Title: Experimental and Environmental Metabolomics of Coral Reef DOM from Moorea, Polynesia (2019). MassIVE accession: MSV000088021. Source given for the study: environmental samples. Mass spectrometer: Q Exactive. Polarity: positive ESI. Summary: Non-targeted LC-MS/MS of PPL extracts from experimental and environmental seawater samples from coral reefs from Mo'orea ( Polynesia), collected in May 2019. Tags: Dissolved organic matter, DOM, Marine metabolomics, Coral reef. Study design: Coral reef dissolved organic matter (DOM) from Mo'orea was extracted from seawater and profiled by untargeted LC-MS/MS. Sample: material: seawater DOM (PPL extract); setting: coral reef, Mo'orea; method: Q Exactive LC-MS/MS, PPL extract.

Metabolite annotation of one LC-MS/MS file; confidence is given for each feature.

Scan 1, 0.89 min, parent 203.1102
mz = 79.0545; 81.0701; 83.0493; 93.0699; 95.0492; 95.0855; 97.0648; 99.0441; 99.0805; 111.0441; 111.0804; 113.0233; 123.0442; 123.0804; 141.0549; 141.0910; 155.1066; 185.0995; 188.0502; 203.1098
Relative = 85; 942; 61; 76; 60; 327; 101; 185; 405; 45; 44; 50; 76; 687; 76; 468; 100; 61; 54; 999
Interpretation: Composition C10H19O2S+; not identified further. (p = 0.98).
Assigned peaks: m/z 79.0545 C6H7+ (loss of C4H12O2S); m/z 81.0701 C6H9+ (loss of C4H10O2S); m/z 83.0493 C5H7O+ (loss of C5H12OS); m/z 93.0699 C7H9+ (loss of C3H10O2S); m/z 95.0492 C6H7O+ (loss of C4H12OS); m/z 95.0855 C7H11+ (loss of C3H8O2S); m/z 97.0648 C6H9O+ (loss of C4H10OS); m/z 99.0441 C5H7O2+ (loss of C5H12S); m/z 99.0805 C6H11O+ (loss of C4H8OS); m/z 111.0441 C6H7O2+ (loss of C4H12S); m/z 111.0804 C7H11O+ (loss of C3H8OS); m/z 141.0910 C8H13O2+ (loss of C2H6S); m/z 155.1066 C9H15O2+ (loss of CH4S); m/z 185.0995 C10H17OS+ (loss of H2O); m/z 203.1098 C10H19O2S+ precursor

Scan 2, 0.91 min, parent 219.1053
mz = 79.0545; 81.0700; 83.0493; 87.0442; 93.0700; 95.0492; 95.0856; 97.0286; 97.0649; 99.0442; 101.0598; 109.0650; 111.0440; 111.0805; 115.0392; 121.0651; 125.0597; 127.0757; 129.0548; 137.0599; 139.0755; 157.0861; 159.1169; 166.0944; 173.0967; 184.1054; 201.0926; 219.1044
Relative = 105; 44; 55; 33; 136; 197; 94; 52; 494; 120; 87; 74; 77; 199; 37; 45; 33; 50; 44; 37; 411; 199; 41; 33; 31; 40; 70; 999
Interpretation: Composition C10H19O3S+; not identified further. This ion alone may not settle the call. (p = 0.92).
Assigned peaks: m/z 79.0545 C6H7+ (loss of C4H12O3S); m/z 81.0700 C6H9+ (loss of C4H10O3S); m/z 83.0493 C5H7O+ (loss of C5H12O2S); m/z 87.0442 C4H7O2+ (loss of C6H12OS); m/z 93.0700 C7H9+ (loss of C3H10O3S); m/z 95.0492 C6H7O+ (loss of C4H12O2S); m/z 95.0856 C7H11+ (loss of C3H8O3S); m/z 97.0286 C5H5O2+ (loss of C5H14OS); m/z 97.0649 C6H9O+ (loss of C4H10O2S); m/z 99.0442 C5H7O2+ (loss of C5H12OS); m/z 101.0598 C5H9O2+ (loss of C5H10OS); m/z 109.0650 C7H9O+ (loss of C3H10O2S); m/z 111.0440 C6H7O2+ (loss of C4H12OS); m/z 111.0805 C7H11O+ (loss of C3H8O2S); m/z 115.0392 C5H7O3+ (loss of C5H12S); m/z 121.0651 C8H9O+ (loss of C2H10O2S); m/z 125.0597 C7H9O2+ (loss of C3H10OS); m/z 127.0757 C7H11O2+ (loss of C3H8OS); m/z 129.0548 C6H9O3+ (loss of C4H10S); m/z 137.0599 C8H9O2+ (loss of C2H10OS); m/z 139.0755 C8H11O2+ (loss of C2H8OS); m/z 157.0861 C8H13O3+ (loss of C2H6S); m/z 219.1044 C10H19O3S+ precursor

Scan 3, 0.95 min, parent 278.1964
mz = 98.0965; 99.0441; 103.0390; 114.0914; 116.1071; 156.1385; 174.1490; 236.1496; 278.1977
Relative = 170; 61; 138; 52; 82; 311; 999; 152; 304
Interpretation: Composition C13H28NO5+; not identified further. (p = 0.95).
Assigned peaks: m/z 98.0965 C6H12N+ (loss of C7H16O5); m/z 99.0441 C5H7O2+ (loss of C8H21NO3); m/z 103.0390 C4H7O3+ (loss of C9H21NO2); m/z 114.0914 C6H12NO+ (loss of C7H16O4); m/z 116.1071 C6H14NO+ (loss of C7H14O4); m/z 156.1385 C9H18NO+ (loss of C4H10O4); m/z 174.1490 C9H20NO2+ (loss of C4H8O3); m/z 236.1496 C10H22NO5+ (loss of C3H6); m/z 278.1977 C13H28NO5+ precursor

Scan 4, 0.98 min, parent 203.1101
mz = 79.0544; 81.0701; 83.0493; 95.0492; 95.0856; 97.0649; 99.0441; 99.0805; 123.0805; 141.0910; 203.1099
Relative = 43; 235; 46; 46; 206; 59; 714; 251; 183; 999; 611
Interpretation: Tentative composition C10H19O2S+. (p = 0.82).
Assigned peaks: m/z 79.0544 C6H7+ (loss of C4H12O2S); m/z 81.0701 C6H9+ (loss of C4H10O2S); m/z 83.0493 C5H7O+ (loss of C5H12OS); m/z 95.0492 C6H7O+ (loss of C4H12OS); m/z 95.0856 C7H11+ (loss of C3H8O2S); m/z 97.0649 C6H9O+ (loss of C4H10OS); m/z 99.0441 C5H7O2+ (loss of C5H12S); m/z 99.0805 C6H11O+ (loss of C4H8OS); m/z 141.0910 C8H13O2+ (loss of C2H6S); m/z 203.1099 C10H19O2S+ precursor

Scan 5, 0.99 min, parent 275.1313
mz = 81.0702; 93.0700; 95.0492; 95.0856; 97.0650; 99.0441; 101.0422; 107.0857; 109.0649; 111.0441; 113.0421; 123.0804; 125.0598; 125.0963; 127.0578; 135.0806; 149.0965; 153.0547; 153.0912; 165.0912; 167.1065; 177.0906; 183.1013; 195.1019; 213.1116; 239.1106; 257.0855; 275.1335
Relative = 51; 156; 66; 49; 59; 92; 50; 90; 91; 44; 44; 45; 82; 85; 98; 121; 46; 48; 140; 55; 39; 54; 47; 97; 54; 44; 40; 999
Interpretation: Unassigned.

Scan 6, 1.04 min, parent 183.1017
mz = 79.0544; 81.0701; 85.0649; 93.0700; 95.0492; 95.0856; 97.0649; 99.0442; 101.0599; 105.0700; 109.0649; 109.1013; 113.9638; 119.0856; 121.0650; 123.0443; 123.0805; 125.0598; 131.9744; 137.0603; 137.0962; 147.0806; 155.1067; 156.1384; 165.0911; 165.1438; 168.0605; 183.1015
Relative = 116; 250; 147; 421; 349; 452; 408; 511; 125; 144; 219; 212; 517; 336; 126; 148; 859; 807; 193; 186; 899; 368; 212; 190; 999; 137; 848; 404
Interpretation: Composition C10H15O3+; not identified further. (p = 1.00).
Assigned peaks: m/z 79.0544 C6H7+ (loss of C4H8O3); m/z 81.0701 C6H9+ (loss of C4H6O3); m/z 85.0649 C5H9O+ (loss of C5H6O2); m/z 93.0700 C7H9+ (loss of C3H6O3); m/z 95.0492 C6H7O+ (loss of C4H8O2); m/z 95.0856 C7H11+ (loss of C3H4O3); m/z 97.0649 C6H9O+ (loss of C4H6O2); m/z 99.0442 C5H7O2+ (loss of C5H8O); m/z 101.0599 C5H9O2+ (loss of C5H6O); m/z 105.0700 C8H9+ (loss of C2H6O3); m/z 109.0649 C7H9O+ (loss of C3H6O2); m/z 109.1013 C8H13+ (loss of C2H2O3); m/z 119.0856 C9H11+ (loss of CH2O2 + H2O); m/z 121.0650 C8H9O+ (loss of C2H6O2); m/z 123.0443 C7H7O2+ (loss of C3H8O); m/z 125.0598 C7H9O2+ (loss of C3H6O); m/z 137.0603 C8H9O2+ (loss of C2H6O); m/z 137.0962 C9H13O+ (loss of CH2O2); m/z 147.0806 C10H11O+ (loss of 2 H2O); m/z 155.1067 C9H15O2+ (loss of CO); m/z 165.0911 C10H13O2+ (loss of H2O); m/z 183.1015 C10H15O3+ precursor

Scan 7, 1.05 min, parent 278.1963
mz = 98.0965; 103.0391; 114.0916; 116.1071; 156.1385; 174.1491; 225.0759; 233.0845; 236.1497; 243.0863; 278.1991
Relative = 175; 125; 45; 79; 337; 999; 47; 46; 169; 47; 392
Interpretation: Composition C13H28NO5+; not identified further. (p = 0.95).
Assigned peaks: m/z 98.0965 C6H12N+ (loss of C7H16O5); m/z 103.0391 C4H7O3+ (loss of C9H21NO2); m/z 114.0916 C6H12NO+ (loss of C7H16O4); m/z 116.1071 C6H14NO+ (loss of C7H14O4); m/z 156.1385 C9H18NO+ (loss of C4H10O4); m/z 174.1491 C9H20NO2+ (loss of C4H8O3); m/z 236.1497 C10H22NO5+ (loss of C3H6); m/z 278.1991 C13H28NO5+ precursor

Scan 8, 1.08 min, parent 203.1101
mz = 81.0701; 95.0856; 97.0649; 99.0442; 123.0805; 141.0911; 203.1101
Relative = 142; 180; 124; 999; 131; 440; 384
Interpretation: Tentative composition C10H19O2S+. (p = 0.82).
Assigned peaks: m/z 81.0701 C6H9+ (loss of C4H10O2S); m/z 95.0856 C7H11+ (loss of C3H8O2S); m/z 97.0649 C6H9O+ (loss of C4H10OS); m/z 99.0442 C5H7O2+ (loss of C5H12S); m/z 141.0911 C8H13O2+ (loss of C2H6S); m/z 203.1101 C10H19O2S+ precursor

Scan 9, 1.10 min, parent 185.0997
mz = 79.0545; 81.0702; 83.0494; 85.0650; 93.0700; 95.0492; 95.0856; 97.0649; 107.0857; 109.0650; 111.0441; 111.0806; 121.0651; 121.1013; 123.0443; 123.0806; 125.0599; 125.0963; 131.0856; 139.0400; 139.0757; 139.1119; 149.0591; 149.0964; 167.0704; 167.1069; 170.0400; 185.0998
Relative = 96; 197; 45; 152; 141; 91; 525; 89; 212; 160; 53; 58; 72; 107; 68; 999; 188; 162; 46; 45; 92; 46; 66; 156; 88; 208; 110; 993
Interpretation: Composition C10H17OS+; not identified further. (p = 1.00).
Assigned peaks: m/z 79.0545 C6H7+ (loss of C4H10OS); m/z 81.0702 C6H9+ (loss of C4H8OS); m/z 83.0494 C5H7O+ (loss of C5H10S); m/z 85.0650 C5H9O+ (loss of C5H8S); m/z 93.0700 C7H9+ (loss of C3H8OS); m/z 95.0492 C6H7O+ (loss of C4H10S); m/z 95.0856 C7H11+ (loss of C3H6OS); m/z 97.0649 C6H9O+ (loss of C4H8S); m/z 107.0857 C8H11+ (loss of C2H6OS); m/z 109.0650 C7H9O+ (loss of C3H8S); m/z 111.0806 C7H11O+ (loss of C3H6S); m/z 121.0651 C8H9O+ (loss of C2H8S); m/z 125.0963 C8H13O+ (loss of C2H4S); m/z 131.0856 C10H11+ (loss of H6OS); m/z 139.1119 C9H15O+ (loss of CH2S); m/z 185.0998 C10H17OS+ precursor

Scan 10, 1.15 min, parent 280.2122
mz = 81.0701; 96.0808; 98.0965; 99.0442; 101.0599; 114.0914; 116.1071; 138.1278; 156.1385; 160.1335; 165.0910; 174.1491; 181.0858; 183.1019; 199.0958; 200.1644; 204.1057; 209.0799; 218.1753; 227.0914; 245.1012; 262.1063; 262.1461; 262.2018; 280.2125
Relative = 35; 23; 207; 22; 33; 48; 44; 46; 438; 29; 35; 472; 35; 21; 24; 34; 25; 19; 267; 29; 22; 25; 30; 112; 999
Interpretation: Ion C13H30NO5+, likely [M+H]+ of C13H29NO5; structure open. (p = 0.96).
Assigned peaks: m/z 81.0701 C6H9+ (loss of C7H21NO5); m/z 96.0808 C6H10N+ (loss of C7H20O5); m/z 98.0965 C6H12N+ (loss of C7H18O5); m/z 99.0442 C5H7O2+ (loss of C8H23NO3); m/z 101.0599 C5H9O2+ (loss of C8H21NO3); m/z 114.0914 C6H12NO+ (loss of C7H18O4); m/z 116.1071 C6H14NO+ (loss of C7H16O4); m/z 138.1278 C9H16N+ (loss of C4H14O5); m/z 160.1335 C8H18NO2+ (loss of C5H12O3); m/z 174.1491 C9H20NO2+ (loss of C4H10O3); m/z 200.1644 C11H22NO2+ (loss of C2H8O3); m/z 218.1753 C11H24NO3+ (loss of C2H6O2); m/z 262.2018 C13H28NO4+ (loss of H2O); m/z 280.2125 C13H30NO5+ precursor

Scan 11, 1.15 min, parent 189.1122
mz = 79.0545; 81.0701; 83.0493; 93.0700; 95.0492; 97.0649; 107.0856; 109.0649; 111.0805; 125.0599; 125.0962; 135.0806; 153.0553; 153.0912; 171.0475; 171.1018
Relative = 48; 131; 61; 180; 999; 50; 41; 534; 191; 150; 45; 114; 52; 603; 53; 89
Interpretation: Ion C9H17O4+, likely [M+H]+ of C9H16O4; structure open. (p = 0.88).
Assigned peaks: m/z 79.0545 C6H7+ (loss of C3H10O4); m/z 81.0701 C6H9+ (loss of C3H8O4); m/z 83.0493 C5H7O+ (loss of C4H10O3); m/z 93.0700 C7H9+ (loss of C2H8O4); m/z 95.0492 C6H7O+ (loss of C3H10O3); m/z 97.0649 C6H9O+ (loss of C3H8O3); m/z 107.0856 C8H11+ (loss of CH6O4); m/z 109.0649 C7H9O+ (loss of C2H8O3); m/z 111.0805 C7H11O+ (loss of C2H6O3); m/z 125.0599 C7H9O2+ (loss of C2H8O2); m/z 125.0962 C8H13O+ (loss of CH2O2 + H2O); m/z 153.0912 C9H13O2+ (loss of 2 H2O); m/z 171.1018 C9H15O3+ (loss of H2O)

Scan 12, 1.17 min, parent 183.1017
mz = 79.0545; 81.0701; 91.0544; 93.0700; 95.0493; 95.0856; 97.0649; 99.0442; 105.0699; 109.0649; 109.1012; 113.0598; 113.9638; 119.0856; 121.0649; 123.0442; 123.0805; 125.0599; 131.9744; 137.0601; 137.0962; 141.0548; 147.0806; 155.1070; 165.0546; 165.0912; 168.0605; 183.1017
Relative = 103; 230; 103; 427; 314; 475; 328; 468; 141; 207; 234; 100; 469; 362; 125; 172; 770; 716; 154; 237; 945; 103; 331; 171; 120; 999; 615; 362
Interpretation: Composition C10H15O3+; not identified further. (p = 1.00).
Assigned peaks: m/z 79.0545 C6H7+ (loss of C4H8O3); m/z 81.0701 C6H9+ (loss of C4H6O3); m/z 91.0544 C7H7+ (loss of C3H8O3); m/z 93.0700 C7H9+ (loss of C3H6O3); m/z 95.0493 C6H7O+ (loss of C4H8O2); m/z 95.0856 C7H11+ (loss of C3H4O3); m/z 97.0649 C6H9O+ (loss of C4H6O2); m/z 99.0442 C5H7O2+ (loss of C5H8O); m/z 105.0699 C8H9+ (loss of C2H6O3); m/z 109.0649 C7H9O+ (loss of C3H6O2); m/z 109.1012 C8H13+ (loss of C2H2O3); m/z 113.0598 C6H9O2+ (loss of C4H6O); m/z 119.0856 C9H11+ (loss of CH2O2 + H2O); m/z 121.0649 C8H9O+ (loss of C2H6O2); m/z 123.0442 C7H7O2+ (loss of C3H8O); m/z 125.0599 C7H9O2+ (loss of C3H6O); m/z 137.0601 C8H9O2+ (loss of C2H6O); m/z 137.0962 C9H13O+ (loss of CH2O2); m/z 141.0548 C7H9O3+ (loss of C3H6); m/z 147.0806 C10H11O+ (loss of 2 H2O); m/z 155.1070 C9H15O2+ (loss of CO); m/z 165.0912 C10H13O2+ (loss of H2O); m/z 183.1017 C10H15O3+ precursor

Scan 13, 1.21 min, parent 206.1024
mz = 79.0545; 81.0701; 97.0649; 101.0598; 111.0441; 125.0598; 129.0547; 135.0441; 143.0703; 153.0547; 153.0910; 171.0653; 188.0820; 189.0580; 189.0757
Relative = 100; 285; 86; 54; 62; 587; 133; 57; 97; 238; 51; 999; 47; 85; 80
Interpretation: Ion C8H16NO5+, likely [M+NH4]+ of C8H12O5; structure open. (p = 0.99).
Assigned peaks: m/z 79.0545 C6H7+ (loss of C2H9NO5); m/z 81.0701 C6H9+ (loss of C2H7NO5); m/z 97.0649 C6H9O+ (loss of C2H7NO4); m/z 101.0598 C5H9O2+ (loss of C3H7NO3); m/z 111.0441 C6H7O2+ (loss of C2H9NO3); m/z 125.0598 C7H9O2+ (loss of CH7NO3); m/z 129.0547 C6H9O3+ (loss of C2H7NO2); m/z 135.0441 C8H7O2+ (loss of H9NO3); m/z 143.0703 C7H11O3+ (loss of CH5NO2); m/z 153.0547 C8H9O3+ (loss of 2 H2O + NH3); m/z 171.0653 C8H11O4+ (loss of H2O + NH3); m/z 189.0757 C8H13O5+ (loss of NH3)

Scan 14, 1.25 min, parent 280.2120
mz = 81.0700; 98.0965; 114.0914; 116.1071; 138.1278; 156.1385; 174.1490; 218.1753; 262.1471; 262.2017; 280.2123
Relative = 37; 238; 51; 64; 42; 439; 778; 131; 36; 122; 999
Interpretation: Ion C13H30NO5+, likely [M+H]+ of C13H29NO5; structure open. (p = 0.98).
Assigned peaks: m/z 81.0700 C6H9+ (loss of C7H21NO5); m/z 98.0965 C6H12N+ (loss of C7H18O5); m/z 114.0914 C6H12NO+ (loss of C7H18O4); m/z 116.1071 C6H14NO+ (loss of C7H16O4); m/z 138.1278 C9H16N+ (loss of C4H14O5); m/z 174.1490 C9H20NO2+ (loss of C4H10O3); m/z 218.1753 C11H24NO3+ (loss of C2H6O2); m/z 262.2017 C13H28NO4+ (loss of H2O); m/z 280.2123 C13H30NO5+ precursor

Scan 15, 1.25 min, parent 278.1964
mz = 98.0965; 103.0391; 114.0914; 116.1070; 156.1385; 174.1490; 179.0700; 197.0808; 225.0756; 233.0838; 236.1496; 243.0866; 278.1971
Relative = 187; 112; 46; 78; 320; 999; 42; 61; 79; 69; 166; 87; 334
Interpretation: Composition C13H28NO5+; not identified further. (p = 0.95).
Assigned peaks: m/z 98.0965 C6H12N+ (loss of C7H16O5); m/z 103.0391 C4H7O3+ (loss of C9H21NO2); m/z 114.0914 C6H12NO+ (loss of C7H16O4); m/z 116.1070 C6H14NO+ (loss of C7H14O4); m/z 156.1385 C9H18NO+ (loss of C4H10O4); m/z 174.1490 C9H20NO2+ (loss of C4H8O3); m/z 236.1496 C10H22NO5+ (loss of C3H6); m/z 278.1971 C13H28NO5+ precursor

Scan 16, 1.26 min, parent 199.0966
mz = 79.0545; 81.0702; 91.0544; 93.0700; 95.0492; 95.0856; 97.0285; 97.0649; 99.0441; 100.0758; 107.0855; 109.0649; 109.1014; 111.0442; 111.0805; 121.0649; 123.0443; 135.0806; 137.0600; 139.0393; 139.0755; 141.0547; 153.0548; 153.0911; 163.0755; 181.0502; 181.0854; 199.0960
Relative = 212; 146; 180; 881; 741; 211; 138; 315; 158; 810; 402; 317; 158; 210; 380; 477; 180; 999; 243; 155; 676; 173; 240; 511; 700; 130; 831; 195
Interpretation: Ion C10H15O4+, likely [M+H]+ of C10H14O4; structure open. (p = 0.94).
Assigned peaks: m/z 79.0545 C6H7+ (loss of C4H8O4); m/z 81.0702 C6H9+ (loss of C4H6O4); m/z 91.0544 C7H7+ (loss of C3H8O4); m/z 93.0700 C7H9+ (loss of C3H6O4); m/z 95.0492 C6H7O+ (loss of C4H8O3); m/z 95.0856 C7H11+ (loss of C3H4O4); m/z 97.0285 C5H5O2+ (loss of C5H10O2); m/z 97.0649 C6H9O+ (loss of C4H6O3); m/z 99.0441 C5H7O2+ (loss of C5H8O2); m/z 107.0855 C8H11+ (loss of C2H4O4); m/z 109.0649 C7H9O+ (loss of C3H6O3); m/z 109.1014 C8H13+ (loss of C2H2O4); m/z 111.0442 C6H7O2+ (loss of C4H8O2); m/z 111.0805 C7H11O+ (loss of C3H4O3); m/z 121.0649 C8H9O+ (loss of C2H6O3); m/z 123.0443 C7H7O2+ (loss of C3H8O2); m/z 137.0600 C8H9O2+ (loss of C2H6O2); m/z 139.0393 C7H7O3+ (loss of C3H8O); m/z 139.0755 C8H11O2+ (loss of C2H4O2); m/z 141.0547 C7H9O3+ (loss of C3H6O); m/z 153.0548 C8H9O3+ (loss of C2H6O); m/z 153.0911 C9H13O2+ (loss of CH2O2); m/z 163.0755 C10H11O2+ (loss of 2 H2O); m/z 181.0854 C10H13O3+ (loss of H2O); m/z 199.0960 C10H15O4+ precursor

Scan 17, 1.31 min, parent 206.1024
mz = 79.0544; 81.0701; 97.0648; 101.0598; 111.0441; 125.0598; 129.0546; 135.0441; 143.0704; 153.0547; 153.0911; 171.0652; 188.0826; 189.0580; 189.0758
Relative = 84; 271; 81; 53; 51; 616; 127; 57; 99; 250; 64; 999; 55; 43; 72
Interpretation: Ion C8H16NO5+, likely [M+NH4]+ of C8H12O5; structure open. (p = 0.99).
Assigned peaks: m/z 79.0544 C6H7+ (loss of C2H9NO5); m/z 81.0701 C6H9+ (loss of C2H7NO5); m/z 97.0648 C6H9O+ (loss of C2H7NO4); m/z 101.0598 C5H9O2+ (loss of C3H7NO3); m/z 111.0441 C6H7O2+ (loss of C2H9NO3); m/z 125.0598 C7H9O2+ (loss of CH7NO3); m/z 129.0546 C6H9O3+ (loss of C2H7NO2); m/z 135.0441 C8H7O2+ (loss of H9NO3); m/z 143.0704 C7H11O3+ (loss of CH5NO2); m/z 153.0547 C8H9O3+ (loss of 2 H2O + NH3); m/z 171.0652 C8H11O4+ (loss of H2O + NH3); m/z 189.0758 C8H13O5+ (loss of NH3)

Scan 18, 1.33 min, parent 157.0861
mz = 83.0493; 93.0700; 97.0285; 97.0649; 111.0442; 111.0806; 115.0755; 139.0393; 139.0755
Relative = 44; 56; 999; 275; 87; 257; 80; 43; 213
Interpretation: Composition C8H13O3+; not identified further. (p = 1.00).
Assigned peaks: m/z 83.0493 C5H7O+ (loss of C3H6O2); m/z 93.0700 C7H9+ (loss of CH2O2 + H2O); m/z 97.0285 C5H5O2+ (loss of C3H8O); m/z 97.0649 C6H9O+ (loss of C2H4O2); m/z 111.0442 C6H7O2+ (loss of C2H6O); m/z 111.0806 C7H11O+ (loss of CH2O2); m/z 115.0755 C6H11O2+ (loss of C2H2O); m/z 139.0755 C8H11O2+ (loss of H2O)

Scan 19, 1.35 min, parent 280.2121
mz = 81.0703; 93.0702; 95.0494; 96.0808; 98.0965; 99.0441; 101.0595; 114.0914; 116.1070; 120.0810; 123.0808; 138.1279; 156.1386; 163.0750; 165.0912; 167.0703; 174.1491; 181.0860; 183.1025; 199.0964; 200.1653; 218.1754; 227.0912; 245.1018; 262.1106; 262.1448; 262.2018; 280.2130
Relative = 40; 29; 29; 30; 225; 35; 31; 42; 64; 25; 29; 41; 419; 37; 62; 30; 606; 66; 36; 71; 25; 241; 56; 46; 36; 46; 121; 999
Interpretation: Ion C13H30NO5+, likely [M+H]+ of C13H29NO5; structure open. (p = 0.94).
Assigned peaks: m/z 81.0703 C6H9+ (loss of C7H21NO5); m/z 93.0702 C7H9+ (loss of C6H21NO5); m/z 95.0494 C6H7O+ (loss of C7H23NO4); m/z 96.0808 C6H10N+ (loss of C7H20O5); m/z 98.0965 C6H12N+ (loss of C7H18O5); m/z 99.0441 C5H7O2+ (loss of C8H23NO3); m/z 101.0595 C5H9O2+ (loss of C8H21NO3); m/z 114.0914 C6H12NO+ (loss of C7H18O4); m/z 116.1070 C6H14NO+ (loss of C7H16O4); m/z 120.0810 C8H10N+ (loss of C5H20O5); m/z 138.1279 C9H16N+ (loss of C4H14O5); m/z 174.1491 C9H20NO2+ (loss of C4H10O3); m/z 200.1653 C11H22NO2+ (loss of C2H8O3); m/z 218.1754 C11H24NO3+ (loss of C2H6O2); m/z 262.2018 C13H28NO4+ (loss of H2O); m/z 280.2130 C13H30NO5+ precursor

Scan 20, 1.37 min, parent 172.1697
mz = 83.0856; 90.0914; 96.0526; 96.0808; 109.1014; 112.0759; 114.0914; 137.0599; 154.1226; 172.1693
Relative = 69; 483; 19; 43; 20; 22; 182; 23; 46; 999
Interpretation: Ion C10H22NO+, likely [M+H]+ of C10H21NO; structure open. (p = 0.97).
Assigned peaks: m/z 83.0856 C6H11+ (loss of C4H11NO); m/z 90.0914 C4H12NO+ (loss of C6H10); m/z 109.1014 C8H13+ (loss of C2H9NO); m/z 114.0914 C6H12NO+ (loss of C4H10); m/z 172.1693 C10H22NO+ precursor

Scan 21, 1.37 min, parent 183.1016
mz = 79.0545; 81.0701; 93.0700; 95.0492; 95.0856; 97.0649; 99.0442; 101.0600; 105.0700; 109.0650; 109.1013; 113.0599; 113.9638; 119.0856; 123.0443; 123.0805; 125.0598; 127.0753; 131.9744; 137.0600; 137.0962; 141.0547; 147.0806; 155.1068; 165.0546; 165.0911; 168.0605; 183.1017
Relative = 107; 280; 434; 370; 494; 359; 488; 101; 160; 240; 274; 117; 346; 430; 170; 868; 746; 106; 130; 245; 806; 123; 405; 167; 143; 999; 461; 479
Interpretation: Composition C10H15O3+; not identified further. (p = 1.00).
Assigned peaks: m/z 79.0545 C6H7+ (loss of C4H8O3); m/z 81.0701 C6H9+ (loss of C4H6O3); m/z 93.0700 C7H9+ (loss of C3H6O3); m/z 95.0492 C6H7O+ (loss of C4H8O2); m/z 95.0856 C7H11+ (loss of C3H4O3); m/z 97.0649 C6H9O+ (loss of C4H6O2); m/z 99.0442 C5H7O2+ (loss of C5H8O); m/z 101.0600 C5H9O2+ (loss of C5H6O); m/z 105.0700 C8H9+ (loss of C2H6O3); m/z 109.0650 C7H9O+ (loss of C3H6O2); m/z 109.1013 C8H13+ (loss of C2H2O3); m/z 113.0599 C6H9O2+ (loss of C4H6O); m/z 119.0856 C9H11+ (loss of CH2O2 + H2O); m/z 123.0443 C7H7O2+ (loss of C3H8O); m/z 125.0598 C7H9O2+ (loss of C3H6O); m/z 127.0753 C7H11O2+ (loss of C3H4O); m/z 137.0600 C8H9O2+ (loss of C2H6O); m/z 137.0962 C9H13O+ (loss of CH2O2); m/z 141.0547 C7H9O3+ (loss of C3H6); m/z 147.0806 C10H11O+ (loss of 2 H2O); m/z 155.1068 C9H15O2+ (loss of CO); m/z 165.0911 C10H13O2+ (loss of H2O); m/z 183.1017 C10H15O3+ precursor

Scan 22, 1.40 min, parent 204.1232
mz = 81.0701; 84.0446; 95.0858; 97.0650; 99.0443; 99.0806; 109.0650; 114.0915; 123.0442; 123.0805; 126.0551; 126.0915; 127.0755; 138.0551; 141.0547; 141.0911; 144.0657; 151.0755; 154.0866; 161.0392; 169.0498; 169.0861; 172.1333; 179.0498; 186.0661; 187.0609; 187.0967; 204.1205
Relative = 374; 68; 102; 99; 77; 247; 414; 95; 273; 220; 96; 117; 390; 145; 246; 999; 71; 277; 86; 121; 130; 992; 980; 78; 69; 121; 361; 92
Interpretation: Composition C9H18NO4+; not identified further. (p = 1.00).
Assigned peaks: m/z 81.0701 C6H9+ (loss of C3H9NO4); m/z 95.0858 C7H11+ (loss of C2H7NO4); m/z 97.0650 C6H9O+ (loss of C3H9NO3); m/z 99.0443 C5H7O2+ (loss of C4H11NO2); m/z 99.0806 C6H11O+ (loss of C3H7NO3); m/z 109.0650 C7H9O+ (loss of C2H9NO3); m/z 123.0442 C7H7O2+ (loss of C2H11NO2); m/z 127.0755 C7H11O2+ (loss of C2H7NO2); m/z 141.0547 C7H9O3+ (loss of C2H9NO); m/z 141.0911 C8H13O2+ (loss of CH5NO2); m/z 151.0755 C9H11O2+ (loss of 2 H2O + NH3); m/z 154.0866 C8H12NO2+ (loss of CH6O2); m/z 169.0861 C9H13O3+ (loss of H2O + NH3); m/z 187.0967 C9H15O4+ (loss of NH3)
